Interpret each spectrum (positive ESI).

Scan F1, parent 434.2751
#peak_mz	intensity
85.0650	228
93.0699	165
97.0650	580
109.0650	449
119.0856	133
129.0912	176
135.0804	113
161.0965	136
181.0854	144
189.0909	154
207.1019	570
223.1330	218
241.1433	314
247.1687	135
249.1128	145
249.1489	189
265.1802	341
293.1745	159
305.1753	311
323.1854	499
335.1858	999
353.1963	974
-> Likely formula C21H36O8 ([M+NH4]+, ion C21H40NO8+). (p = 0.94). Eluted at 3.8 min.
Peak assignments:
- m/z 85.0650 C5H9O+
- m/z 93.0699 C7H9+
- m/z 97.0650 C6H9O+
- m/z 109.0650 C7H9O+
- m/z 119.0856 C9H11+
- m/z 129.0912 C7H13O2+
- m/z 135.0804 C9H11O+
- m/z 161.0965 C11H13O+
- m/z 181.0854 C10H13O3+
- m/z 189.0909 C12H13O2+
- m/z 207.1019 C12H15O3+
- m/z 223.1330 C13H19O3+
- m/z 241.1433 C13H21O4+ (C8H19NO4 lost)
- m/z 305.1753 C18H25O4+ (C3H15NO4 lost)
- m/z 323.1854 C18H27O5+ (C3H13NO3 lost)
- m/z 335.1858 C19H27O5+ (C2H13NO3 lost)
- m/z 353.1963 C19H29O6+ (C2H11NO2 lost)

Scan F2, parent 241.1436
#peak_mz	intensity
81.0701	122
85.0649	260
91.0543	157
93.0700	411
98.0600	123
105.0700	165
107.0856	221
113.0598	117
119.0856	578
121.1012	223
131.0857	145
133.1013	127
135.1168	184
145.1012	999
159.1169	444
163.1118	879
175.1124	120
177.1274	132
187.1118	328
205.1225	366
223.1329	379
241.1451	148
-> Composition C13H21O4+; not identified further. Possibly formed in the source. (p = 0.99) Co-elutes with F1, which gives this ion as a fragment: possibly formed in the source. Eluted at 3.8 min.
Peak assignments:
- m/z 81.0701 C6H9+ (C7H12O4 lost)
- m/z 85.0649 C5H9O+ (C8H12O3 lost)
- m/z 91.0543 C7H7+ (C6H14O4 lost)
- m/z 93.0700 C7H9+ (C6H12O4 lost)
- m/z 105.0700 C8H9+ (C5H12O4 lost)
- m/z 107.0856 C8H11+ (C5H10O4 lost)
- m/z 113.0598 C6H9O2+ (C7H12O2 lost)
- m/z 119.0856 C9H11+ (C4H10O4 lost)
- m/z 131.0857 C10H11+ (C3H10O4 lost)
- m/z 133.1013 C10H13+ (C3H8O4 lost)
- m/z 135.1168 C10H15+ (C3H6O4 lost)
- m/z 145.1012 C11H13+ (C2H8O4 lost)
- m/z 159.1169 C12H15+ (CH6O4 lost)
- m/z 163.1118 C11H15O+ (C2H6O3 lost)
- m/z 175.1124 C12H15O+ (CH6O3 lost)
- m/z 177.1274 C12H17O+ (CH2O2 + H2O lost)
- m/z 187.1118 C13H15O+ (3 H2O lost)
- m/z 205.1225 C13H17O2+ (2 H2O lost)
- m/z 223.1329 C13H19O3+ (H2O lost)
- m/z 241.1451 C13H21O4+ precursor

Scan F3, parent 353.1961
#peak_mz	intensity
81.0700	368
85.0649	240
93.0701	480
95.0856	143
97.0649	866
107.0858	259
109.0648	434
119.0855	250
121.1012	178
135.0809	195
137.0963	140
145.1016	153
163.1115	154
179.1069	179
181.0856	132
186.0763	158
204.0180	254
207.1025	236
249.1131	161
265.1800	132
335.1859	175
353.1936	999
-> Unassigned. Eluted at 3.8 min.

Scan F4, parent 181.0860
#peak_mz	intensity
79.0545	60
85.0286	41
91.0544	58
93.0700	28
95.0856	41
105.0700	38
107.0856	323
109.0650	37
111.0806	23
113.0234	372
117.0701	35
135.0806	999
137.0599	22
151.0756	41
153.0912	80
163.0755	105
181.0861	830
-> Composition C10H13O3+; not identified further. (p = 1.00). Eluted at 3.8 min.
Peak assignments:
- m/z 79.0545 C6H7+ (C4H6O3 lost)
- m/z 85.0286 C4H5O2+ (C6H8O lost)
- m/z 91.0544 C7H7+ (C3H6O3 lost)
- m/z 95.0856 C7H11+ (C3H2O3 lost)
- m/z 107.0856 C8H11+ (C2H2O3 lost)
- m/z 113.0234 C5H5O3+ (C5H8 lost)
- m/z 135.0806 C9H11O+ (CH2O2 lost)
- m/z 151.0756 C9H11O2+ (CH2O lost)
- m/z 153.0912 C9H13O2+ (CO lost)
- m/z 163.0755 C10H11O2+ (H2O lost)
- m/z 181.0861 C10H13O3+ precursor

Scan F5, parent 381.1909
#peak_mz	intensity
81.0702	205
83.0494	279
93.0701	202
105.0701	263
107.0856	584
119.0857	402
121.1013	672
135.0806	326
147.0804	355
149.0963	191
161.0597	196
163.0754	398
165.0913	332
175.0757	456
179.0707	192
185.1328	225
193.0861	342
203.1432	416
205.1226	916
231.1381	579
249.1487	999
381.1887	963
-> Not annotated. Eluted at 3.8 min.

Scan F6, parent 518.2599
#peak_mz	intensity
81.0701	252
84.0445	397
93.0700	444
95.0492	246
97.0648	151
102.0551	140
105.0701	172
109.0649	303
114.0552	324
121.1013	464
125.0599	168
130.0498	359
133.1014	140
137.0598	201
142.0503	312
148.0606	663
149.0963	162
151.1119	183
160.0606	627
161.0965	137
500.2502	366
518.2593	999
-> Best ion formula, uncertain: C24H40NO11+. (p = 0.86). Eluted at 3.8 min.
Peak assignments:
- m/z 81.0701 C6H9+
- m/z 84.0445 C4H6NO+
- m/z 93.0700 C7H9+
- m/z 95.0492 C6H7O+
- m/z 97.0648 C6H9O+
- m/z 102.0551 C4H8NO2+
- m/z 105.0701 C8H9+
- m/z 109.0649 C7H9O+
- m/z 114.0552 C5H8NO2+
- m/z 125.0599 C7H9O2+
- m/z 130.0498 C5H8NO3+
- m/z 133.1014 C10H13+
- m/z 137.0598 C8H9O2+
- m/z 142.0503 C6H8NO3+
- m/z 148.0606 C5H10NO4+
- m/z 149.0963 C10H13O+
- m/z 151.1119 C10H15O+
- m/z 160.0606 C6H10NO4+
- m/z 161.0965 C11H13O+
- m/z 500.2502 C24H38NO10+ (H2O lost)
- m/z 518.2593 C24H40NO11+ precursor

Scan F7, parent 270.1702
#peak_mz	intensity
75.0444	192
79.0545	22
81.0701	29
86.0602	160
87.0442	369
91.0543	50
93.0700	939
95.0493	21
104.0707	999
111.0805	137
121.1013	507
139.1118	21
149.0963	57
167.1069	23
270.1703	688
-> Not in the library, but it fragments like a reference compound (CC(=CCNC(CCC(=O)O)C(=O)O)CCC=C(C)C(=O)O) offset by -43.9898 = -CO2. Ion C14H24NO4+, neutral C14H23NO4. Most simply a carboxyl group missing, position undetermined. The scaffold is a hypothesis. Eluted at 3.8 min.
Peak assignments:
- m/z 75.0444 C3H7O2+ (C11H17NO2 lost)
- m/z 79.0545 C6H7+ (C8H17NO4 lost)
- m/z 81.0701 C6H9+ (C8H15NO4 lost)
- m/z 86.0602 C4H8NO+ (C10H16O3 lost)
- m/z 91.0543 C7H7+ (C7H17NO4 lost)
- m/z 93.0700 C7H9+ (C7H15NO4 lost)
- m/z 95.0493 C6H7O+ (C8H17NO3 lost)
- m/z 104.0707 C4H10NO2+ (C10H14O2 lost)
- m/z 111.0805 C7H11O+ (C7H13NO3 lost)
- m/z 139.1118 C9H15O+ (C5H9NO3 lost)
- m/z 149.0963 C10H13O+ (C4H11NO3 lost)
- m/z 167.1069 C10H15O2+ (C4H9NO2 lost)
- m/z 270.1703 C14H24NO4+ precursor

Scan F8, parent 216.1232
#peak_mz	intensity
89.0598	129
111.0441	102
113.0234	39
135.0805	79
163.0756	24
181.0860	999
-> Composition C10H18NO4+; not identified further. (p = 1.00). Eluted at 3.8 min.
Peak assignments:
- m/z 89.0598 C4H9O2+ (C6H9NO2 lost)
- m/z 111.0441 C6H7O2+ (C4H11NO2 lost)
- m/z 135.0805 C9H11O+ (CH7NO3 lost)
- m/z 181.0860 C10H13O3+ (H2O + NH3 lost)

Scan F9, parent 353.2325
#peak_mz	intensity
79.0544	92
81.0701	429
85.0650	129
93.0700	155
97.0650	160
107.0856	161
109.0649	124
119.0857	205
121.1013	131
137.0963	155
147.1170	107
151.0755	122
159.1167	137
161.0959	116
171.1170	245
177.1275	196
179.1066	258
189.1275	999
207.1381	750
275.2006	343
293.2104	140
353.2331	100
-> Composition C20H33O5+; not identified further. (p = 1.00). Eluted at 3.8 min.
Peak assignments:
- m/z 79.0544 C6H7+
- m/z 81.0701 C6H9+
- m/z 85.0650 C5H9O+
- m/z 93.0700 C7H9+
- m/z 97.0650 C6H9O+
- m/z 107.0856 C8H11+
- m/z 109.0649 C7H9O+
- m/z 119.0857 C9H11+
- m/z 147.1170 C11H15+
- m/z 151.0755 C9H11O2+
- m/z 159.1167 C12H15+ (C8H18O5 lost)
- m/z 161.0959 C11H13O+ (C9H20O4 lost)
- m/z 171.1170 C13H15+ (C7H18O5 lost)
- m/z 177.1275 C12H17O+ (C8H16O4 lost)
- m/z 179.1066 C11H15O2+ (C9H18O3 lost)
- m/z 189.1275 C13H17O+ (C7H16O4 lost)
- m/z 207.1381 C13H19O2+ (C7H14O3 lost)
- m/z 275.2006 C18H27O2+ (C2H6O3 lost)
- m/z 353.2331 C20H33O5+ precursor

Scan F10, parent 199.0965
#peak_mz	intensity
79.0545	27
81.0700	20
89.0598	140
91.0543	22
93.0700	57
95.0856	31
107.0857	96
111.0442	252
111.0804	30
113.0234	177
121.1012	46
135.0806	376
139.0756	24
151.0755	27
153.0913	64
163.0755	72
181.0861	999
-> Likely formula C10H14O4 ([M+H]+, ion C10H15O4+). (p = 0.92). Eluted at 3.9 min.
Peak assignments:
- m/z 89.0598 C4H9O2+ (C6H6O2 lost)
- m/z 93.0700 C7H9+ (C3H6O4 lost)
- m/z 107.0857 C8H11+ (C2H4O4 lost)
- m/z 111.0442 C6H7O2+ (C4H8O2 lost)
- m/z 113.0234 C5H5O3+ (C5H10O lost)
- m/z 135.0806 C9H11O+ (CH2O2 + H2O lost)
- m/z 153.0913 C9H13O2+ (CH2O2 lost)
- m/z 163.0755 C10H11O2+ (2 H2O lost)
- m/z 181.0861 C10H13O3+ (H2O lost)

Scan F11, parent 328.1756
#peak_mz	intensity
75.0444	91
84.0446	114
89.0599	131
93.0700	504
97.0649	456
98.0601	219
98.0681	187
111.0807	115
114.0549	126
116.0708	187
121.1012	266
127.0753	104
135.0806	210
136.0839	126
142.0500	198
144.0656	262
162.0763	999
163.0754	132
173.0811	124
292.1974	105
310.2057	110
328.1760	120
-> Likely formula C16H25NO6 ([M+H]+, ion C16H26NO6+). (p = 0.90). Eluted at 3.9 min.
Structure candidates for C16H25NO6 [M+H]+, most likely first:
- 0.21 CC(=CCNC(CCCC(=O)O)C(=O)O)CCC=C(C)C(=O)O (in silico)
- 0.79 none of these
Peak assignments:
- m/z 75.0444 C3H7O2+
- m/z 84.0446 C4H6NO+
- m/z 89.0599 C4H9O2+
- m/z 93.0700 C7H9+
- m/z 97.0649 C6H9O+
- m/z 98.0601 C5H8NO+
- m/z 111.0807 C7H11O+
- m/z 114.0549 C5H8NO2+
- m/z 116.0708 C5H10NO2+
- m/z 127.0753 C7H11O2+
- m/z 135.0806 C9H11O+ (C7H15NO5 lost)
- m/z 142.0500 C6H8NO3+ (C10H18O3 lost)
- m/z 144.0656 C6H10NO3+ (C10H16O3 lost)
- m/z 162.0763 C6H12NO4+ (C10H14O2 lost)
- m/z 163.0754 C10H11O2+ (C6H15NO4 lost)
- m/z 173.0811 C8H13O4+ (C8H13NO2 lost)
- m/z 328.1760 C16H26NO6+ precursor

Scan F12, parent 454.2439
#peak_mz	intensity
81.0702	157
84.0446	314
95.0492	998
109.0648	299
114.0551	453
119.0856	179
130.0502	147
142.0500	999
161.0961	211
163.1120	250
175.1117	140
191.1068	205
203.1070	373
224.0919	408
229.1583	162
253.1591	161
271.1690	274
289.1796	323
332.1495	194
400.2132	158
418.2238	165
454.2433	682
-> Composition C23H36NO8+; not identified further. (p = 0.90). Eluted at 3.9 min.
Peak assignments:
- m/z 81.0702 C6H9+
- m/z 84.0446 C4H6NO+
- m/z 95.0492 C6H7O+
- m/z 109.0648 C7H9O+
- m/z 114.0551 C5H8NO2+
- m/z 119.0856 C9H11+
- m/z 130.0502 C5H8NO3+
- m/z 142.0500 C6H8NO3+
- m/z 161.0961 C11H13O+
- m/z 163.1120 C11H15O+
- m/z 175.1117 C12H15O+
- m/z 191.1068 C12H15O2+
- m/z 203.1070 C13H15O2+
- m/z 224.0919 C11H14NO4+
- m/z 229.1583 C16H21O+
- m/z 271.1690 C18H23O2+ (C5H13NO6 lost)
- m/z 289.1796 C18H25O3+ (C5H11NO5 lost)
- m/z 400.2132 C23H30NO5+ (3 H2O lost)
- m/z 418.2238 C23H32NO6+ (2 H2O lost)
- m/z 454.2433 C23H36NO8+ precursor

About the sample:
MS platform: Q Exactive
Run type: standard
Method: Q Exactive
Material: 7'-COOH-L-NGG
Title: 220420 PcuspJA EnvMetabOrbi
Keywords: Ocean
